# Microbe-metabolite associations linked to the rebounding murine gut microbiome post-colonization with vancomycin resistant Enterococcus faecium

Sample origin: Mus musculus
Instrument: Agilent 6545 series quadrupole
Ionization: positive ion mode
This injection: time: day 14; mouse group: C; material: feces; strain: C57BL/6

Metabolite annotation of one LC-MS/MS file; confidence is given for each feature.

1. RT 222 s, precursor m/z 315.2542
  (279.232,100) C18H31O2+ (loss of 2 H2O)
  (156.138,22)
  (297.242,20) C18H33O3+ (loss of H2O)
  (261.221,20) C18H29O+ (loss of 3 H2O)
  (123.116,16) C9H15+
  (109.101,15) C8H13+
  (243.211,14) C18H27+ (loss of H8O4)
  (83.085,13) C6H11+
  (95.086,13) C7H11+
  (81.070,11) C6H9+
  (145.102,9) C11H13+
  (179.144,9)
  (155.105,8)
  (107.085,7) C8H11+
  (165.126,7)
  (67.054,7) C5H7+
  (223.168,6)
  (161.134,6)
  (255.114,6)
  (147.116,5) C11H15+
  (197.155,5)
  (57.070,4) C4H9+
  (151.147,4) C11H19+
  (219.211,4)
  (71.050,4)
  (85.063,4)
  (283.174,4)
  (177.166,3)
Which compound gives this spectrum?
Ion formula C18H35O4+; adduct and structure open.

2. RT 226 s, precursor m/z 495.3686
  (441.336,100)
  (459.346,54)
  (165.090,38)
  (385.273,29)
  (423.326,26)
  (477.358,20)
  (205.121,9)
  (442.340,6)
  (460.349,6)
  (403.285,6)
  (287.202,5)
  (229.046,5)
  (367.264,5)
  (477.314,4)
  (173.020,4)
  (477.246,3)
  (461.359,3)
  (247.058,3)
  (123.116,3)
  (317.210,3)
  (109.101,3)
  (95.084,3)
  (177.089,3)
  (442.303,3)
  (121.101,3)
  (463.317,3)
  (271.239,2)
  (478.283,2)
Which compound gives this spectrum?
Unassigned.

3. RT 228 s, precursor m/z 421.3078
  (403.295,100) C24H39N2O3+ (loss of H2O)
  (114.091,26) C6H12NO+
  (131.117,25) C6H15N2O+
  (273.184,21) C18H25O2+
  (344.258,14) C22H34NO2+ (loss of C2H7NO2)
  (245.190,11) C17H25O+
  (175.075,9) C11H11O2+
  (81.070,7) C6H9+
  (255.174,7)
  (253.156,7)
  (227.178,6) C17H23+
  (361.285,6) C22H37N2O2+ (loss of C2H4O2)
  (151.075,6) C9H11O2+
  (67.054,6) C5H7+
  (147.080,5) C10H11O+
  (386.202,5)
  (421.307,5) C24H41N2O4+ precursor
  (72.081,5) C4H10N+
  (112.075,4) C6H10NO+
  (163.075,4) C10H11O2+
  (157.099,4)
  (123.116,4)
  (70.066,3)
  (173.097,3)
  (133.100,3)
  (211.143,3)
  (69.070,3)
  (165.089,3)
What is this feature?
Likely formula C24H40N2O4 ([M+H]+, ion C24H41N2O4+).

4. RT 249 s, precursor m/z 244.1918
  (226.180,100) C13H24NO2+ (loss of H2O)
  (208.169,54) C13H22NO+ (loss of 2 H2O)
  (180.174,14) C12H22N+ (loss of CH2O2 + H2O)
  (198.185,11) C12H24NO+ (loss of CH2O2)
  (163.148,8) C12H19+ (loss of CH7NO3)
  (181.158,8) C12H21O+ (loss of CH5NO2)
  (227.164,6) C13H23O3+ (loss of NH3)
  (169.122,5) C10H17O2+ (loss of C3H9NO)
  (81.070,4)
  (209.154,3)
  (173.132,2)
  (191.142,2)
  (97.100,2)
  (121.100,2)
  (125.096,2)
  (95.086,2)
  (107.085,2)
  (100.075,2)
  (71.085,2)
  (123.117,1)
  (57.070,1)
  (83.085,1)
  (85.063,1)
  (141.128,1)
  (131.086,1)
  (110.097,1)
Identity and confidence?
Likely formula C13H25NO3 ([M+H]+, ion C13H26NO3+). Class: Fatty Acyls.
Chance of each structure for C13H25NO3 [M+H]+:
  13-amino-13-oxotridecanoic acid, NC(=O)CCCCCCCCCCCC(=O)O (in silico): 0.21
  none of these: 0.79

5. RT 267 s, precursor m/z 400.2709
  (85.028,100) C4H5O2+
  (69.069,26) C5H9+
  (60.080,18) C3H10N+
  (93.070,13) C7H9+
  (95.085,13) C7H11+
  (119.086,13) C9H11+
  (81.069,12) C6H9+
  (79.054,12) C6H7+
  (67.054,11) C5H7+
  (70.065,11) C4H8N+
  (83.085,11) C6H11+
  (91.054,11) C7H7+
  (55.054,10) C4H7+
  (144.101,8) C7H14NO2+
  (193.133,8)
  (107.085,8) C8H11+
  (97.065,7) C6H9O+
  (109.101,7) C8H13+
  (43.053,7) C3H7+
  (57.070,6) C4H9+
  (135.116,6) C10H15+
  (71.049,6) C4H7O+
  (133.101,5) C10H13+
  (84.080,5) C5H10N+
  (105.069,5) C8H9+
  (71.086,5) C5H11+
  (41.038,5) C3H5+
  (161.131,5) C12H17+
What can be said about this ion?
acylcarnitine; CAR 14:2;O2; C21H37NO6; [M+H]+.

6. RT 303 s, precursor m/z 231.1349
  (84.081,100) C5H10N+
  (72.081,60) C4H10N+
  (55.054,48) C4H7+
  (86.060,42) C4H8NO+
  (43.054,33) C3H7+
  (55.018,29) C3H3O+
  (44.013,20) CH2NO+
  (140.107,17) C8H14NO+ (loss of C2H5NO3)
  (41.038,13) C3H5+
  (56.049,11) C3H6N+
  (70.064,11) C4H8N+
  (44.049,9) C2H6N+
  (72.044,8) C3H6NO+
  (43.018,8) C2H3O+
  (100.039,7) C4H6NO2+
  (59.049,7) C3H7O+
  (69.070,7) C5H9+
  (86.095,7)
  (68.051,6)
  (168.100,3)
  (83.050,3)
  (82.064,3)
  (98.060,3)
  (57.033,3)
  (126.092,3)
  (80.048,2)
  (83.058,2)
  (67.053,2)
Annotation?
Likely formula C10H18N2O4 ([M+H]+, ion C10H19N2O4+).
Chance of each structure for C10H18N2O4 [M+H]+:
  CC(C)C(NC(=O)CCCC(N)=O)C(=O)O (in silico): 0.17
  none of these: 0.83

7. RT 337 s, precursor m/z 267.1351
  (84.081,100) C5H10N+
  (267.134,74) C13H19N2O4+ precursor
  (130.086,55) C6H12NO2+
  (96.044,37) C5H6NO+
  (126.091,29) C7H12NO+
  (223.977,25)
  (86.096,13) C5H12N+
  (110.096,9) C7H12N+
  (60.044,9) C2H6NO+
  (154.085,8) C8H12NO2+
  (179.121,6)
  (172.096,6) C8H14NO3+ (loss of C5H5NO)
  (225.124,5) C11H17N2O3+ (loss of C2H2O)
  (44.049,4) C2H6N+
  (85.065,4)
  (128.105,4)
  (72.045,3)
  (250.986,3)
  (98.985,3)
  (69.070,3)
  (112.076,3)
  (122.067,3)
  (162.090,3)
  (205.134,3)
  (239.147,2)
  (164.106,2)
  (55.055,2)
  (69.058,2)
Identity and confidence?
Ion formula C13H19N2O4+; adduct and structure open. Class: Carboxylic acids and derivatives.
Chance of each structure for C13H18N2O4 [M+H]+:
  CC(=O)NC(CCCCn1ccc(=O)cc1)C(=O)O (in silico): 0.12
  CC(=O)NC(CCCC[n+]1cccc(O)c1)C(=O)[O-] (in silico): 0.03
  none of these: 0.85

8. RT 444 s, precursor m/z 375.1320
  (172.087,100) C10H10N3+
  (198.066,80) C11H8N3O+
  (243.089,70) C14H13NO3+•
  (69.034,51) C4H5O+
  (85.028,41) C4H5O2+
  (43.017,35) C2H3O+
  (45.033,27) C2H5O+
  (214.098,27) C12H12N3O+
  (73.028,26) C3H5O2+
  (61.029,22) C2H5O2+
  (57.033,19) C3H5O+
  (97.029,18)
  (200.082,17) C11H10N3O+
  (186.102,14) C11H12N3+
  (242.091,12) C13H12N3O2+
  (171.092,10) C11H11N2+
  (41.039,9) C3H5+
  (159.093,8)
  (213.088,7)
  (71.012,7) C3H3O2+
  (156.066,7)
  (197.094,6)
  (257.103,6) C13H13N4O2+
  (59.049,6) C3H7O+
  (145.076,6) C9H9N2+
  (185.095,6)
  (55.017,5) C3H3O+
  (43.054,5) C3H7+
Annotation?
Likely formula C17H18N4O6 ([M+H]+, ion C17H19N4O6+). Class: Pteridines and derivatives.
Chance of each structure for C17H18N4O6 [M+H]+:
  Cc1cc2nc3c(=O)[nH]c(=O)nc-3n(CC(O)C(O)C(=O)CO)c2cc1C: 0.31
  Cc1cc2nc3c(=O)[nH]c(=O)nc-3n(CC3OC(O)C(O)C3O)c2cc1C: 0.18
  Cc1cc2nc3c(=O)[nH]c(=O)nc-3n(C3OC(CO)C(O)C3O)c2cc1C: 0.06
  Cc1cc2nc3c(=O)[nH]c(=O)nc-3n(C3OCC(O)C(O)C3O)c2cc1C: 0.04
  none of these: 0.41
